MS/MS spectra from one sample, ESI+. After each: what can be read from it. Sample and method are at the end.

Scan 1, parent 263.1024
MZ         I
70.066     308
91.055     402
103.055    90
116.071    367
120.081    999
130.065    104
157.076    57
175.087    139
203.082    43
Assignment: The ion is C13H15N2O4+. Confidence 0.92. tR 3.5 min. CE 55.
Peak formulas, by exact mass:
- 203.082 = C11H11N2O2+ (loss of C2H4O2)
- 175.087 = C10H11N2O+ (loss of C3H4O3)
- 157.076 = C10H9N2+ (loss of C3H6O4)
- 130.065 = C9H8N+ (loss of C4H7NO4)
- 120.081 = C8H10N+ (loss of C5H5NO4)
- 116.071 = C5H10NO2+ (loss of C8H5NO2)
- 103.055 = C8H7+ (loss of C5H8N2O4)
- 91.055 = C7H7+ (loss of C6H8N2O4)
- 70.066 = C4H8N+ (loss of C9H7NO4)
Possible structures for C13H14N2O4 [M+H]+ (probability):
- CC(=O)N1C(C(=O)O)CC2(O)c3ccccc3NC12 0.16
- something else 0.84

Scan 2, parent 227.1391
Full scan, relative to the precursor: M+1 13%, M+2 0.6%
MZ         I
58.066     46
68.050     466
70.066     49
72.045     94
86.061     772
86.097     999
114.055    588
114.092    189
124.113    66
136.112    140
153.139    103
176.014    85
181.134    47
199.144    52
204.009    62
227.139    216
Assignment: C11H18N2O3, [M+H]+: cyclo(L-Leu-L-4-Hyp) or an isomer (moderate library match). CC(C)CC1NC(=O)C2CC(O)CN2C1=O. Class: Organic acids and derivatives > Carboxylic acids and derivatives. tR 3.7 min. CE 55.
Peak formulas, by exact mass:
- 227.139 = C11H19N2O3+ precursor
- 199.144 = C10H19N2O2+ (loss of CO)
- 181.134 = C10H17N2O+ (loss of CH2O2)
- 153.139 = C9H17N2+ (loss of C2H2O3)
- 136.112 = C9H14N+ (loss of C2H5NO3)
- 124.113 = C8H14N+ (loss of C3H5NO3)
- 114.092 = C6H12NO+ (loss of C5H7NO2)
- 114.055 = C5H8NO2+ (loss of C6H11NO)
- 86.097 = C5H12N+ (loss of C6H7NO3)
- 86.061 = C4H8NO+ (loss of C7H11NO2)
- 72.045 = C3H6NO+ (loss of C8H13NO2)
- 70.066 = C4H8N+ (loss of C7H11NO3)
- 68.050 = C4H6N+ (loss of C7H13NO3)
- 58.066 = C3H8N+ (loss of C8H11NO3)

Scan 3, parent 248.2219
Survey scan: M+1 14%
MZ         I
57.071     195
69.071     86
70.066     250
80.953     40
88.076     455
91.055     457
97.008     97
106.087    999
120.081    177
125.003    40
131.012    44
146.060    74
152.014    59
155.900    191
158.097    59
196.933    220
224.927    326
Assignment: The ion is C13H30NO3+. Confidence 0.99. tR 3.5 min. CE 55.
Peak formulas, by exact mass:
- 91.055 = C7H7+ (loss of C6H23NO3)
- 69.071 = C5H9+ (loss of C8H21NO3)
- 57.071 = C4H9+ (loss of C9H21NO3)

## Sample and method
Organism or sample type: Bacteroides fragilis
MS platform: Thermo Q-Exactive HF
Preparation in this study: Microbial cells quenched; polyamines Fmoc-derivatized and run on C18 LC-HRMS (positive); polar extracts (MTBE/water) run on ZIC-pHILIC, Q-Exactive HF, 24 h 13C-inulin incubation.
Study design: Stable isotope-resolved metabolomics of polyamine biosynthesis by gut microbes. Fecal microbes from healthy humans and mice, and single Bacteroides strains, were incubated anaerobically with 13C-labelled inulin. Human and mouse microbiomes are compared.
Sample: strain: ATCC 25285; time: 24 h; material: microbial cells; method: Fmoc-derivatization-LC-HRMS; treatment: 13C-labelled inulin tracer
Data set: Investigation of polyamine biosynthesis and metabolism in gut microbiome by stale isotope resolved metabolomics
